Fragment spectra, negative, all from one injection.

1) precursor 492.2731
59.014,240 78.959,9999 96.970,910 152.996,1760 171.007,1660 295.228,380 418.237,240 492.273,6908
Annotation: Ion C23H43NO8P-, likely [M-H]- of C23H44NO8P; structure open. Likely class: Glycerophospholipids. Collision energy 27.5.
Annotated peaks: 78.959: O3P- | 96.970: H2O4P- | 152.996: C3H6O5P- | 171.007: C3H8O6P- | 492.273: C23H43NO8P- (precursor)

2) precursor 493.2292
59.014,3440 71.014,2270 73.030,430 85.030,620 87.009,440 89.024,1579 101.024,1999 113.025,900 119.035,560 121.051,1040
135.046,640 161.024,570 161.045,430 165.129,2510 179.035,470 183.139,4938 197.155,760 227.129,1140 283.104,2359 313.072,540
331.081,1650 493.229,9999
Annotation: Ion C22H37O12-, likely [M-H]- of C22H38O12; structure open. Collision energy 27.5.
Annotated peaks: 59.014: C2H3O2- | 71.014: C3H3O2- | 73.030: C3H5O2- | 85.030: C4H5O2- | 87.009: C3H3O3- | 89.024: C3H5O3- | 101.024: C4H5O3- | 113.025: C5H5O3- | 119.035: C4H7O4- | 121.051: C4H9O4- | 135.046: C8H7O2- | 161.024: C9H5O3- | 161.045: C6H9O5- | 165.129: C11H17O- | 179.035: C9H7O4- | 183.139: C11H19O2- | 197.155: C12H21O2- | 227.129: C12H19O4- | 283.104: C10H19O9- | 493.229: C22H37O12- (precursor)

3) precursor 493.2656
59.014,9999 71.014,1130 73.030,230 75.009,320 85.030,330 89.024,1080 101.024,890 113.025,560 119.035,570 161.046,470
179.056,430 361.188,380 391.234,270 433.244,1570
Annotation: Ion formula C23H41O11-; adduct and structure open. Collision energy 27.5.
Annotated peaks: 59.014: C2H3O2- | 71.014: C3H3O2- | 89.024: C3H5O3- | 101.024: C4H5O3- | 113.025: C5H5O3- | 119.035: C4H7O4- | 161.046: C6H9O5- | 179.056: C6H11O6- | 433.244: C21H37O9-

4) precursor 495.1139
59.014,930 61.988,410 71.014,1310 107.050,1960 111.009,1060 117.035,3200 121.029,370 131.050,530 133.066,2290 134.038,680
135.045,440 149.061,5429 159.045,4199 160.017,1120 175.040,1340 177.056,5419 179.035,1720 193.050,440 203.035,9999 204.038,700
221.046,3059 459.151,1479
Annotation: Tentative composition C22H23O13-. Collision energy 27.5.
Annotated peaks: 59.014: C2H3O2- | 71.014: C3H3O2- | 107.050: C7H7O- | 111.009: C5H3O3- | 117.035: C8H5O- | 131.050: C9H7O- | 133.066: C9H9O- | 135.045: C8H7O2- | 149.061: C9H9O2- | 159.045: C10H7O2- | 175.040: C10H7O3- | 177.056: C10H9O3- | 179.035: C9H7O4- | 193.050: C10H9O4- | 203.035: C11H7O4- | 221.046: C11H9O5-

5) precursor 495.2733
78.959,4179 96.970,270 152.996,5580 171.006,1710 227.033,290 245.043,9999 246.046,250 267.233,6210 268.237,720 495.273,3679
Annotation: [M-H]- of LPG 17:1, C23H45O9P (rule-based lipid annotation). The chain is known only by its carbons and double bonds. Collision energy 27.5.
Annotated peaks: 78.959: O3P- | 152.996: C3H6O5P- | 171.006: C3H8O6P- | 245.043: C6H14O8P- | 267.233: C17H31O2- | 495.273: C23H44O9P- (precursor)

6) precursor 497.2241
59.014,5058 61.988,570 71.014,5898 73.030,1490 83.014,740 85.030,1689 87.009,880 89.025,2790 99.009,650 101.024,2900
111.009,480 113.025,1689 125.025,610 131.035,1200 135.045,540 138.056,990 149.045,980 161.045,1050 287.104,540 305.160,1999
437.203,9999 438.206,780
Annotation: Ion C21H37O13-, likely [M+CH3COO]- of C19H34O11; structure open. Collision energy 27.5.
Annotated peaks: 59.014: C2H3O2- | 71.014: C3H3O2- | 73.030: C3H5O2- | 83.014: C4H3O2- | 85.030: C4H5O2- | 87.009: C3H3O3- | 89.025: C3H5O3- | 99.009: C4H3O3- | 101.024: C4H5O3- | 111.009: C5H3O3- | 113.025: C5H5O3- | 125.025: C6H5O3- | 131.035: C5H7O4- | 135.045: C8H7O2- | 149.045: C5H9O5- | 161.045: C6H9O5- | 305.160: C14H25O7- | 437.203: C19H33O11-

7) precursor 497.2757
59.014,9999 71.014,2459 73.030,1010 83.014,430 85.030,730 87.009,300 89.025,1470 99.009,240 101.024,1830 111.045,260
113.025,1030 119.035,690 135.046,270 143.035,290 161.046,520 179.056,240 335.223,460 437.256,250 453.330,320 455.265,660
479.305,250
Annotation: Tentative composition C26H41O9-. Collision energy 27.5.
Annotated peaks: 59.014: C2H3O2- | 71.014: C3H3O2- | 73.030: C3H5O2- | 83.014: C4H3O2- | 85.030: C4H5O2- | 89.025: C3H5O3- | 101.024: C4H5O3- | 113.025: C5H5O3- | 119.035: C4H7O4- | 161.046: C6H9O5- | 335.223: C20H31O4- | 455.265: C24H39O8-

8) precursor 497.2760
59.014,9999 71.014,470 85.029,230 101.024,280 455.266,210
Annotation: Tentative composition C26H41O9-. Collision energy 27.5.
Annotated peaks: 59.014: C2H3O2- | 71.014: C3H3O2-

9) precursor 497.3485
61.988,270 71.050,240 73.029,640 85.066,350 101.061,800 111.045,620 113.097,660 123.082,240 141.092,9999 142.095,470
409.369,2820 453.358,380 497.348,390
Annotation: Tentative composition C28H49O7-. Collision energy 27.5.
Annotated peaks: 73.029: C3H5O2- | 101.061: C5H9O2- | 111.045: C6H7O2- | 113.097: C7H13O- | 141.092: C8H13O2- | 409.369: C26H49O3- | 497.348: C28H49O7- (precursor)

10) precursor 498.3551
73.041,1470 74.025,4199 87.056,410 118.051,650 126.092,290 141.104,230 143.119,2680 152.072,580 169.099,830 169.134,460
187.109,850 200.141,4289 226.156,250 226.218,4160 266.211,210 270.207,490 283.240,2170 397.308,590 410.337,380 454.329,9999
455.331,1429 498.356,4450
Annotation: Ion C26H48N3O6-, likely [M-H]- of C26H49N3O6; structure open. Collision energy 27.5.
Annotated peaks: 73.041: C2H5N2O- | 74.025: C2H4NO2- | 87.056: C3H7N2O- | 118.051: C4H8NO3- | 143.119: C7H15N2O- | 152.072: C8H10NO2- | 169.099: C8H13N2O2- | 169.134: C9H17N2O- | 187.109: C8H15N2O3- | 200.141: C9H18N3O2- | 226.218: C14H28NO- | 283.240: C16H31N2O2- | 397.308: C22H41N2O4- | 454.329: C24H44N3O5- | 498.356: C26H48N3O6- (precursor)

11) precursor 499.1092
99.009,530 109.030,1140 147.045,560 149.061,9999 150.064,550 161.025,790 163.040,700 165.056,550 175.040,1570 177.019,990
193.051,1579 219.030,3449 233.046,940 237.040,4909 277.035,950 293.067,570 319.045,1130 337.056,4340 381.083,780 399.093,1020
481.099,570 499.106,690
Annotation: Ion C21H23O14-, likely [M-H]- of C21H24O14; structure open. Collision energy 27.5.
Annotated peaks: 99.009: C4H3O3- | 109.030: C6H5O2- | 147.045: C9H7O2- | 149.061: C9H9O2- | 161.025: C9H5O3- | 163.040: C9H7O3- | 165.056: C9H9O3- | 175.040: C10H7O3- | 177.019: C9H5O4- | 193.051: C10H9O4- | 219.030: C11H7O5- | 233.046: C12H9O5- | 237.040: C11H9O6- | 277.035: C13H9O7- | 293.067: C14H13O7- | 337.056: C15H13O9- | 381.083: C17H17O10- | 481.099: C21H21O13- | 499.106: C21H23O14- (precursor)

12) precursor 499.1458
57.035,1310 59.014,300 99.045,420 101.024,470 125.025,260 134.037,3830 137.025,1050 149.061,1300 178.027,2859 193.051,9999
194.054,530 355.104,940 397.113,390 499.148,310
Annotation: Ion C22H27O13-, likely [M-H]- of C22H28O13; structure open. Collision energy 27.5.
Annotated peaks: 57.035: C3H5O- | 99.045: C5H7O2- | 101.024: C4H5O3- | 134.037: C8H6O2-• | 137.025: C7H5O3- | 149.061: C9H9O2- | 178.027: C9H6O4-• | 193.051: C10H9O4- | 355.104: C16H19O9- | 499.148: C22H27O13- (precursor)

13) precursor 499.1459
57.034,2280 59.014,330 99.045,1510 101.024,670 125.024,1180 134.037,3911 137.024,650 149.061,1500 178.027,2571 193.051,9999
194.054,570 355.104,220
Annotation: Ion C22H27O13-, likely [M-H]- of C22H28O13; structure open. Collision energy 27.5.
Annotated peaks: 57.034: C3H5O- | 99.045: C5H7O2- | 101.024: C4H5O3- | 125.024: C6H5O3- | 134.037: C8H6O2-• | 137.024: C7H5O3- | 149.061: C9H9O2- | 178.027: C9H6O4-• | 193.051: C10H9O4-

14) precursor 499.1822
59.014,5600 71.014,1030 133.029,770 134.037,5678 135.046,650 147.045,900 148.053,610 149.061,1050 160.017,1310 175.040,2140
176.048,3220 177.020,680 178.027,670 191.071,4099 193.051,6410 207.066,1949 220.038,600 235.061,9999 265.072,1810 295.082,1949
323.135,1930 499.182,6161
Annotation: Ion C23H31O12-, likely [M-H]- of C23H32O12; structure open. Collision energy 27.5.
Annotated peaks: 59.014: C2H3O2- | 71.014: C3H3O2- | 133.029: C8H5O2- | 134.037: C8H6O2-• | 135.046: C8H7O2- | 147.045: C9H7O2- | 149.061: C9H9O2- | 175.040: C10H7O3- | 176.048: C10H8O3-• | 177.020: C9H5O4- | 191.071: C11H11O3- | 193.051: C10H9O4- | 207.066: C11H11O4- | 235.061: C12H11O5- | 265.072: C13H13O6- | 295.082: C14H15O7- | 323.135: C13H23O9- | 499.182: C23H31O12- (precursor)

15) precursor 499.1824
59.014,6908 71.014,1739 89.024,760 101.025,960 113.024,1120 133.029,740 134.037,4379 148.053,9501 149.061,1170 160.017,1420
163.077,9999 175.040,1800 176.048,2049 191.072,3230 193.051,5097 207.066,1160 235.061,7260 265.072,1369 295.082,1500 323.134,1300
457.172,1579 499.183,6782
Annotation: Ion C23H31O12-, likely [M-H]- of C23H32O12; structure open. Collision energy 27.5.
Annotated peaks: 59.014: C2H3O2- | 71.014: C3H3O2- | 89.024: C3H5O3- | 101.025: C4H5O3- | 113.024: C5H5O3- | 133.029: C8H5O2- | 134.037: C8H6O2-• | 148.053: C9H8O2-• | 149.061: C9H9O2- | 163.077: C10H11O2- | 175.040: C10H7O3- | 176.048: C10H8O3-• | 191.072: C11H11O3- | 193.051: C10H9O4- | 207.066: C11H11O4- | 235.061: C12H11O5- | 265.072: C13H13O6- | 457.172: C21H29O11- | 499.183: C23H31O12- (precursor)

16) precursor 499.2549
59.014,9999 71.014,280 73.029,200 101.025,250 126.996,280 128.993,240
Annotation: Formula only (level 4): ion C25H39O10-; adduct uncertain. Collision energy 27.5.
Annotated peaks: 59.014: C2H3O2-

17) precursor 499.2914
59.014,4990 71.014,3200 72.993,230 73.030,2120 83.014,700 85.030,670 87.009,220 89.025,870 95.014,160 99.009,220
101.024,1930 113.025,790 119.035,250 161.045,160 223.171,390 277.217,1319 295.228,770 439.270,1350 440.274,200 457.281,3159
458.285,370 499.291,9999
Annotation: Ion formula C26H43O9-; adduct and structure open. Collision energy 27.5.
Annotated peaks: 59.014: C2H3O2- | 71.014: C3H3O2- | 72.993: C2HO3- | 73.030: C3H5O2- | 83.014: C4H3O2- | 85.030: C4H5O2- | 87.009: C3H3O3- | 89.025: C3H5O3- | 99.009: C4H3O3- | 101.024: C4H5O3- | 113.025: C5H5O3- | 119.035: C4H7O4- | 223.171: C14H23O2- | 277.217: C18H29O2- | 295.228: C18H31O3- | 457.281: C24H41O8- | 499.291: C26H43O9- (precursor)

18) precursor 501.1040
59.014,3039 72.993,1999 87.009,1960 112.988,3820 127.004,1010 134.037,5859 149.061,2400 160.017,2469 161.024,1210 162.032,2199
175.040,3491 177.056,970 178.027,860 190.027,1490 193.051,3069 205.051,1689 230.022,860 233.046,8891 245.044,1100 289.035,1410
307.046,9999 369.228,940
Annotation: Ion formula C24H21O12-; adduct and structure open. Collision energy 27.5.
Annotated peaks: 59.014: C2H3O2- | 72.993: C2HO3- | 87.009: C3H3O3- | 112.988: C4HO4- | 127.004: C5H3O4- | 134.037: C8H6O2-• | 149.061: C9H9O2- | 161.024: C9H5O3- | 162.032: C9H6O3-• | 175.040: C10H7O3- | 177.056: C10H9O3- | 190.027: C10H6O4-• | 193.051: C10H9O4- | 205.051: C11H9O4- | 233.046: C12H9O5- | 289.035: C14H9O7- | 307.046: C14H11O8-

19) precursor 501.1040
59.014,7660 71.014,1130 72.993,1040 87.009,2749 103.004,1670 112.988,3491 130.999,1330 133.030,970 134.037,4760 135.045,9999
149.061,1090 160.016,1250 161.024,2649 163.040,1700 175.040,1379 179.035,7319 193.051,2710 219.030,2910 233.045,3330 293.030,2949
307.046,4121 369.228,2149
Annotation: Ion C24H21O12-, likely [M-H]- of C24H22O12; structure open. Collision energy 27.5.
Ranked candidates for C24H22O12 [M-H]-: COC(=O)C(OC(=O)C=Cc1ccc(O)c(O)c1)C(OC(=O)C=Cc1ccc(O)c(OC)c1)C(=O)O (in silico) 9% | COC(=O)C(OC(=O)C=Cc1ccc(OC)c(O)c1)C(OC(=O)C=Cc1ccc(O)c(O)c1)C(=O)O 9% | COc1cc(C=CC(=O)OC(=O)C(O)C(O)C(=O)OC(=O)C=Cc2ccc(O)c(OC)c2)ccc1O 7% | COC(=O)C(OC(=O)C=Cc1ccc(O)c(OC)c1)C(OC(=O)C=Cc1ccc(O)c(O)c1)C(=O)O (in silico) 4% | other 71%
Annotated peaks: 59.014: C2H3O2- | 71.014: C3H3O2- | 72.993: C2HO3- | 87.009: C3H3O3- | 103.004: C3H3O4- | 112.988: C4HO4- | 130.999: C4H3O5- | 133.030: C8H5O2- | 134.037: C8H6O2-• | 135.045: C8H7O2- | 149.061: C9H9O2- | 161.024: C9H5O3- | 163.040: C9H7O3- | 175.040: C10H7O3- | 179.035: C9H7O4- | 193.051: C10H9O4- | 219.030: C11H7O5- | 233.045: C12H9O5- | 293.030: C13H9O8- | 307.046: C14H11O8-

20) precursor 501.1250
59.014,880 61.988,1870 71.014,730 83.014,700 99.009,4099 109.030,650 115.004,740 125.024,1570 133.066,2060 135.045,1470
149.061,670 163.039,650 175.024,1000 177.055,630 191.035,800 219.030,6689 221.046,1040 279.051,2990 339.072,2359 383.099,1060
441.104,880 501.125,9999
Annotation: Ion formula C21H25O14-; adduct and structure open. Collision energy 27.5.
Annotated peaks: 59.014: C2H3O2- | 71.014: C3H3O2- | 83.014: C4H3O2- | 99.009: C4H3O3- | 109.030: C6H5O2- | 115.004: C4H3O4- | 125.024: C6H5O3- | 133.066: C9H9O- | 135.045: C8H7O2- | 149.061: C9H9O2- | 175.024: C6H7O6- | 177.055: C10H9O3- | 219.030: C11H7O5- | 221.046: C11H9O5- | 279.051: C13H11O7- | 339.072: C15H15O9- | 383.099: C17H19O10- | 501.125: C21H25O14- (precursor)

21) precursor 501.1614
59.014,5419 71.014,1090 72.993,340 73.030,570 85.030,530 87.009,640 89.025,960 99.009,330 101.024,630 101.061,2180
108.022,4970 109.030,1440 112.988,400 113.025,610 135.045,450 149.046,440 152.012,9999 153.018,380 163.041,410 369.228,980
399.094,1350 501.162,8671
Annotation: Ion formula C22H29O13-; adduct and structure open. Likely class: Organooxygen compounds. Collision energy 27.5.
Annotated peaks: 59.014: C2H3O2- | 71.014: C3H3O2- | 73.030: C3H5O2- | 85.030: C4H5O2- | 87.009: C3H3O3- | 89.025: C3H5O3- | 101.024: C4H5O3- | 101.061: C5H9O2- | 108.022: C6H4O2-• | 109.030: C6H5O2- | 112.988: C4HO4- | 113.025: C5H5O3- | 135.045: C8H7O2- | 149.046: C5H9O5- | 152.012: C7H4O4-• | 163.041: C9H7O3- | 399.094: C17H19O11- | 501.162: C22H29O13- (precursor)

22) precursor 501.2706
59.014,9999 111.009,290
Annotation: C25H41O10- fits the precursor and fragments; [M-H]- of C25H42O10. Structure not assigned. Collision energy 27.5.
Annotated peaks: 59.014: C2H3O2-

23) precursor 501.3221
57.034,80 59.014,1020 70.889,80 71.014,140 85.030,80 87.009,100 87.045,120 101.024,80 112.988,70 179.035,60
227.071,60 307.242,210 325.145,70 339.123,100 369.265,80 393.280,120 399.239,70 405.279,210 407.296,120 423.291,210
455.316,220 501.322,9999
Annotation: Ion formula C30H45O6-; adduct and structure open. Collision energy 27.5.
Annotated peaks: 57.034: C3H5O- | 59.014: C2H3O2- | 71.014: C3H3O2- | 85.030: C4H5O2- | 87.009: C3H3O3- | 87.045: C4H7O2- | 101.024: C4H5O3- | 112.988: C4HO4- | 179.035: C9H7O4- | 227.071: C14H11O3- | 369.265: C21H37O5- | 393.280: C27H37O2- | 407.296: C28H39O2- | 423.291: C28H39O3- | 501.322: C30H45O6- (precursor)

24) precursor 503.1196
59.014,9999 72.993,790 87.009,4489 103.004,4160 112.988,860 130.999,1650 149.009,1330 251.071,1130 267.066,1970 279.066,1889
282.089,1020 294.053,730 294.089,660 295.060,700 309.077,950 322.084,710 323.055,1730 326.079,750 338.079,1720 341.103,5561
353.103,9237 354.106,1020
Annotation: Ion C24H23O12-, likely [M-H]- of C24H24O12; structure open. Collision energy 27.5.
Ranked candidates for C24H24O12 [M-H]-: COc1cc(C2Oc3c(OC)cc(C=CC(=O)OC(C(=O)O)C(O)C(=O)O)cc3C2CO)ccc1O (in silico) 19% | other 81%
Annotated peaks: 59.014: C2H3O2- | 72.993: C2HO3- | 87.009: C3H3O3- | 103.004: C3H3O4- | 112.988: C4HO4- | 130.999: C4H3O5- | 149.009: C4H5O6- | 251.071: C16H11O3- | 267.066: C16H11O4- | 279.066: C17H11O4- | 309.077: C18H13O5-

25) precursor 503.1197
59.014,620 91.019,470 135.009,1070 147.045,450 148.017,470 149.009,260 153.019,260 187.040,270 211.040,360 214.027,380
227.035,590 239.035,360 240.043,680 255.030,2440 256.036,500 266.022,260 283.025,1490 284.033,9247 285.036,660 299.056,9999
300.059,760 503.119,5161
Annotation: Ion C24H23O12-, likely [M-H]- of C24H24O12; structure open. Likely class: Isoflavonoids. Collision energy 27.5.
Annotated peaks: 59.014: C2H3O2- | 147.045: C9H7O2- | 227.035: C13H7O4- | 284.033: C15H8O6-• | 299.056: C16H11O6- | 503.119: C24H23O12- (precursor)

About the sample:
Species named by the depositors: Pterocarpus macrocarpus
Instrument: Q Exactive
Dataset: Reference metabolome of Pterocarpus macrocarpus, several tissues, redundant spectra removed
